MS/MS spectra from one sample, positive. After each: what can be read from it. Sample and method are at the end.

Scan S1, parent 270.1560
86.058 = 1
137.048 = 1
141.066 = 4 "C6H9N2O2+ (C5H11N3O lost)"
165.101 = 4
175.122 = 1
183.113 = 1
206.125 = 1
209.091 = 1
210.124 = 2 "C10H16N3O2+ (CH4N2O lost)"
211.067 = 1
211.108 = 52 "C10H15N2O3+ (CH5N3 lost)"
212.112 = 6
253.127 = 1
270.157 = 100 "C11H20N5O3+ precursor"
-> C11H20N5O3+; most likely C11H19N5O3 as [M+H]+. No structure assigned. Class: Carboxylic acids and derivatives. Confidence 0.96. tR 36 s.
Chance of each structure for C11H19N5O3 [M+H]+: N=C(N)NCCCC1NC(=O)C2CC(O)CN2C1=O (in silico) (0.15) | NC(N)=NCCCC1NC2CCC(C(=O)O)N2C1=O (in silico) (0.03) | none of these (0.82)

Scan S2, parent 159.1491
81.070 = 7 "C6H9+ (C2H10N2O lost)"
86.096 = 30 "C5H12N+ (C3H7NO lost)"
97.969 = 18
100.074 = 6
113.072 = 5
113.962 = 12
125.005 = 6
128.950 = 9
131.982 = 6
135.946 = 4
142.100 = 6
142.122 = 49 "C8H16NO+ (NH3 lost)"
146.961 = 5
159.150 = 100 "C8H19N2O+ precursor"
-> C8H19N2O+; most likely C8H18N2O as [M+H]+. No structure assigned. Confidence 0.95. tR 45 s.
Chance of each structure for C8H18N2O [M+H]+: C3:0 Cadaverine, CCC(=O)NCCCCCN (0.05) | putrescine-C4:0, CCCC(=O)NCCCCN (0.04) | CC(=O)CNCCCCCN (in silico) (0.04) | none of these (0.87)

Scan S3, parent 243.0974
84.043 = 6 "C4H6NO+ (C6H9NO4 lost)"
86.060 = 21 "C4H8NO+ (C6H7NO4 lost)"
126.012 = 16
128.070 = 1
141.064 = 3
144.022 = 4
197.092 = 34 "C9H13N2O3+ (CH2O2 lost)"
198.036 = 2
198.097 = 1
225.087 = 100 "C10H13N2O4+ (H2O lost)"
226.090 = 13
227.061 = 3
227.094 = 2
243.098 = 35 "C10H15N2O5+ precursor"
-> C10H15N2O5+; most likely C10H14N2O5 as [M+H]+. No structure assigned. Class: Carboxylic acids and derivatives. Confidence 0.97. tR 50 s.
Chance of each structure for C10H14N2O5 [M+H]+: O=C(O)CCC1NC(=O)C2CC(O)CN2C1=O (in silico) (0.21) | none of these (0.79)

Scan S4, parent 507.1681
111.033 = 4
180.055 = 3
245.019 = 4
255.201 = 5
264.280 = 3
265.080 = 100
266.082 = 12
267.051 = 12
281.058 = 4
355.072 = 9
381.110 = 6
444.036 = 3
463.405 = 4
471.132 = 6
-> Composition C20H28N4NaO10+; not identified further. Another ion of the same compound would help confirm this. Confidence 0.95. tR 50 s.

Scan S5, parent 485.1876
86.059 = 3
186.065 = 4
197.090 = 6
225.089 = 58 "C13H11N3O+•"
226.093 = 9
231.031 = 3
243.053 = 5
243.098 = 100 "C10H15N2O5+"
244.099 = 13
247.139 = 2
253.078 = 2
256.265 = 3
299.136 = 3
432.040 = 3
-> Composition C20H29N4O10+; not identified further. Confidence 0.99. tR 51 s.

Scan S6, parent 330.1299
116.071 = 100 "C5H10NO2+"
117.074 = 13
127.053 = 8
130.048 = 15
158.045 = 49 "C6H8NO4+ (C7H12N2O3 lost)"
173.090 = 77
174.091 = 13
215.064 = 21
224.104 = 7 "C10H14N3O3+ (C3H6O4 lost)"
266.111 = 15
270.108 = 23 "C11H16N3O5+ (C2H4O2 lost)"
312.120 = 38 "C13H18N3O6+ (H2O lost)"
313.124 = 7
330.131 = 9 "C13H20N3O7+ precursor"
-> C13H20N3O7+; most likely C13H19N3O7 as [M+H]+. No structure assigned. Confidence 0.99. tR 114 s.
Chance of each structure for C13H19N3O7 [M+H]+: CC(=O)NC(CC(=O)O)C(=O)NCC(=O)N1CCCC1C(=O)O (in silico) (0.21) | none of these (0.79)

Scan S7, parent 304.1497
86.098 = 53
127.050 = 21 "C5H7N2O2+ (C7H15NO4 lost)"
128.033 = 10 "C5H6NO3+ (C7H16N2O3 lost)"
132.101 = 100 "C6H14NO2+ (C6H8N2O4 lost)"
145.058 = 18
173.056 = 39 "C6H9N2O4+ (C6H13NO2 lost)"
189.123 = 40 "C8H17N2O3+ (C4H5NO3 lost)"
240.134 = 42 "C11H18N3O3+ (CH2O2 + H2O lost)"
258.142 = 21
268.130 = 12 "C12H18N3O4+ (2 H2O lost)"
286.143 = 12
287.142 = 10
302.120 = 17
304.150 = 77 "C12H22N3O6+ precursor"
-> C12H22N3O6+; most likely C12H21N3O6 as [M+H]+. No structure assigned. Confidence 0.94. tR 125 s.
Chance of each structure for C12H21N3O6 [M+H]+: Asp-Gly-Leu, CC(C)CC(NC(=O)CNC(=O)C(N)CC(=O)O)C(=O)O (0.16) | Asp-Gly-Ile, CCC(C)C(NC(=O)CNC(=O)C(N)CC(=O)O)C(=O)O (0.09) | none of these (0.75)

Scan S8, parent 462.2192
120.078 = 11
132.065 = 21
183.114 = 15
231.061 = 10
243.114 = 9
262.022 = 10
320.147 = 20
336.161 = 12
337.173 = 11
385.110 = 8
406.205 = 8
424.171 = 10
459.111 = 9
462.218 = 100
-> No annotation. tR 146 s.

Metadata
Species: Homo sapiens
Instrument: maXis
Study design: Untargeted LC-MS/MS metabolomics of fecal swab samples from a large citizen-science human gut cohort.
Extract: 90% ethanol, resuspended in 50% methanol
Clinical group: unhealthy (not otherwise specified)
Material: feces
Dataset: AmericanGut3K dataset
Tags: Fecal
